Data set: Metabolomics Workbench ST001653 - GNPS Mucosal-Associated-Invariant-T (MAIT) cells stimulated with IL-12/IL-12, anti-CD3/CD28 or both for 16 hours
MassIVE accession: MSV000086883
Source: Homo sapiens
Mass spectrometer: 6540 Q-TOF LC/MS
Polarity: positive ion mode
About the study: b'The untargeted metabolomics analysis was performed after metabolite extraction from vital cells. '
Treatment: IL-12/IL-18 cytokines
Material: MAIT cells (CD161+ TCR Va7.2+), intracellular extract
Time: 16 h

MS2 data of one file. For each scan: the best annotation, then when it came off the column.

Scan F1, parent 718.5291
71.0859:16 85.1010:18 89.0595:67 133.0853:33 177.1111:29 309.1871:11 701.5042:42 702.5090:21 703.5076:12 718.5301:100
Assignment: Ion C35H76NO13+, likely [M+NH4]+ of C35H72O13; structure open. Likely class: Organooxygen compounds. Estimated probability 0.94. Eluted at 20.1 min.
Fragment ions: 71.0859 = C5H11+ | 85.1010 = C6H13+ | 89.0595 = C4H9O2+ | 133.0853 = C6H13O3+ | 177.1111 = C8H17O4+ | 701.5042 = C35H73O13+ loss of NH3 | 718.5301 = C35H76NO13+ (precursor)
Ranked candidates for C35H72O13 [M+NH4]+: CCCCCCCCCCCOCCOCCOCCOCCOCCOCCOCCOCCOCCOCCOCCOCCO, p=43% | something else, p=57%

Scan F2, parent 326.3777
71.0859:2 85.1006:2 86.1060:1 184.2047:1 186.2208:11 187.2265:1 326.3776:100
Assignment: [M]+ of C22H48N: Didecyl-dimethylammonium, CCCCCCCCCC[N+](C)(C)CCCCCCCCCC, or an isomer much like it. Likely class: Organonitrogen compounds. Estimated probability 0.94. Eluted at 18.9 min.
Fragment ions: 71.0859 = C5H11+ | 85.1006 = C6H13+ | 184.2047 = C12H26N+ loss of C10H22 | 186.2208 = C12H28N+ loss of C10H20 | 326.3776 = C22H48N+ (precursor)
Ranked candidates for C22H48N [M]+: Didecyl-dimethylammonium, CCCCCCCCCC[N+](C)(C)CCCCCCCCCC, p=94% | something else, p=6%

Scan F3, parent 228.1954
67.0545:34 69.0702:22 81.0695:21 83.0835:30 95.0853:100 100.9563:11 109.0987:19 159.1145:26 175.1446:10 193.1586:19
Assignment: Ion formula C13H26NO2+; adduct and structure open. Estimated probability 0.99. Eluted at 21.6 min.
Fragment ions: 67.0545 = C5H7+ loss of C8H19NO2 | 69.0702 = C5H9+ loss of C8H17NO2 | 81.0695 = C6H9+ loss of C7H17NO2 | 95.0853 = C7H11+ loss of C6H15NO2 | 193.1586 = C13H21O+ loss of H2O + NH3

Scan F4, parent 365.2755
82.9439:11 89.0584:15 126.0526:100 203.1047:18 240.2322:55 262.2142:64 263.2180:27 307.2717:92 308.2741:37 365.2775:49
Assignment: [M+Na]+ of C19H38N2O3: Lauramidopropyl betaine, CCCCCCCCCCCC(=O)NCCC[N+](C)(C)CC(=O)[O-], or an isomer much like it. Likely class: Carboxylic acids and derivatives. Estimated probability 0.91. Eluted at 17.4 min.
Fragment ions: 126.0526 = C4H9NNaO2+ | 240.2322 = C15H30NO+ loss of C4H8NNaO2 | 262.2142 = C15H29NNaO+ loss of C4H9NO2 | 307.2717 = C17H36N2NaO+ loss of C2H2O2 | 365.2775 = C19H38N2NaO3+ (precursor)
Ranked candidates for C19H38N2O3 [M+Na]+: Lauramidopropyl betaine, CCCCCCCCCCCC(=O)NCCC[N+](C)(C)CC(=O)[O-], p=91% | something else, p=9%

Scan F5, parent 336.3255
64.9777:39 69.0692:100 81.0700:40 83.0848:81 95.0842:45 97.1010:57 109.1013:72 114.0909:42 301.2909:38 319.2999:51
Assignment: Ion formula C22H42NO+; adduct and structure open. Estimated probability 0.96. Eluted at 22.5 min.
Fragment ions: 69.0692 = C5H9+ | 81.0700 = C6H9+ | 83.0848 = C6H11+ | 97.1010 = C7H13+ | 109.1013 = C8H13+ | 114.0909 = C6H12NO+ | 319.2999 = C22H39O+ loss of NH3

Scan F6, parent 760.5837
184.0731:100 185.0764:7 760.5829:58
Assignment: Fragments are those of a phosphatidylcholine. Mass fits PC 34:1, C42H82NO8P, as [M+H]+. Eluted at 22.2 min.
Fragment ions: 184.0731 = C5H15NO4P+ | 760.5829 = C42H83NO8P+ (precursor)

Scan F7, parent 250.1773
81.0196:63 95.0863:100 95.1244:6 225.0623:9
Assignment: Ion formula C13H25NNaO2+; adduct and structure open. This ion alone may not settle the call. Estimated probability 0.97. Eluted at 21.6 min.
Fragment ions: 95.0863 = C7H11+ loss of C6H14NNaO2

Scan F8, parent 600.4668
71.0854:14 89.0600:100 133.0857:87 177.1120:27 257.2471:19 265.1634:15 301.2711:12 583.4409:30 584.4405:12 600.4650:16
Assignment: C30H62O10, [M+NH4]+: Polidocanol or an isomer (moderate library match). O(CCOCCOCCOCCO)CCOCCOCCOCCOCCOCCCCCCCCCCCC Chain, branch and double-bond positions are not determined. Class: Organic oxygen compounds > Organooxygen compounds. Eluted at 20.9 min.
Fragment ions: 71.0854 = C5H11+ | 89.0600 = C4H9O2+ | 133.0857 = C6H13O3+ | 177.1120 = C8H17O4+ | 257.2471 = C16H33O2+ | 265.1634 = C12H25O6+ | 583.4409 = C30H63O10+ loss of NH3 | 600.4650 = C30H66NO10+ (precursor)

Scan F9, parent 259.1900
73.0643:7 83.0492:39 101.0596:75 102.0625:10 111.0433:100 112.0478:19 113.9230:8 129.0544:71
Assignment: Ion C14H27O4+, likely [M+H]+ of C14H26O4; structure open. Estimated probability 0.99. Eluted at 19.3 min.
Fragment ions: 73.0643 = C4H9O+ loss of C10H18O3 | 83.0492 = C5H7O+ loss of C9H20O3 | 101.0596 = C5H9O2+ loss of C9H18O2 | 111.0433 = C6H7O2+ loss of C8H20O2 | 129.0544 = C6H9O3+ loss of C8H18O
Ranked candidates for C14H26O4 [M+H]+: Diisobutyl adipate, CC(C)COC(=O)CCCCC(=O)OCC(C)C, p=25% | dibutyladipate, CCCCOC(=O)CCCCC(=O)OCCCC, p=14% | something else, p=61%

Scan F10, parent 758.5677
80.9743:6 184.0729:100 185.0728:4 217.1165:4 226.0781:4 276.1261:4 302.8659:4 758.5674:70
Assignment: Level 3: PC 34:2 | C42H80NO8P | [M+H]+. Eluted at 22.1 min.
Fragment ions: 80.9743 = H2O3P+ | 184.0729 = C5H15NO4P+ | 758.5674 = C42H81NO8P+ (precursor)

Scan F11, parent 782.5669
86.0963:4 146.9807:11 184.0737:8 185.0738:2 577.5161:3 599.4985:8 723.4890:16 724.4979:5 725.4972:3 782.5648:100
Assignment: Ion C42H82NNaO8P+, likely [M+Na]+ of C42H82NO8P; structure open. Likely class: Glycerophospholipids. Estimated probability 0.91. Eluted at 22.2 min.
Fragment ions: 86.0963 = C5H12N+ | 146.9807 = C2H5NaO4P+ | 599.4985 = C37H68NaO4+ loss of C5H14NO4P | 723.4890 = C39H73NaO8P+ loss of C3H9N | 782.5648 = C42H82NNaO8P+ (precursor)

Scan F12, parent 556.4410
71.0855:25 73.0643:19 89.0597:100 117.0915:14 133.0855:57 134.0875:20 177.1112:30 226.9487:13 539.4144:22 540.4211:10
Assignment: Ion C28H62NO9+, likely [M+NH4]+ of C28H58O9; structure open. Likely class: Organooxygen compounds. Estimated probability 1.00. Eluted at 20.8 min.
Fragment ions: 71.0855 = C5H11+ | 73.0643 = C4H9O+ | 89.0597 = C4H9O2+ | 117.0915 = C6H13O2+ | 133.0855 = C6H13O3+ | 177.1112 = C8H17O4+ | 539.4144 = C28H59O9+ loss of NH3
Ranked candidates for C28H58O9 [M+NH4]+: Octaethylene glycol monododecyl ether, CCCCCCCCCCCCOCCOCCOCCOCCOCCOCCOCCOCCO, p=50% | CCCCCCOCCOCCOCCOCCOCCOCCOCCOCCOCCCCCC, p=4% | something else, p=46%

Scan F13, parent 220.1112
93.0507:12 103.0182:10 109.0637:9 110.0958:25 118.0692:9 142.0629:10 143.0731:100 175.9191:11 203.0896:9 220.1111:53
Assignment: Ion C16H14N+, likely [M+H]+ of C16H13N; structure open. Estimated probability 0.95. Eluted at 18.8 min.
Fragment ions: 143.0731 = C10H9N+• | 220.1111 = C16H14N+ (precursor)
Ranked candidates for C16H13N [M+H]+: N-Phenyl-2-naphthylamine, c1ccc(Nc2ccc3ccccc3c2)cc1, p=44% | N-Phenyl-1-naphthylamine, c1ccc(Nc2cccc3ccccc23)cc1, p=27% | something else, p=29%
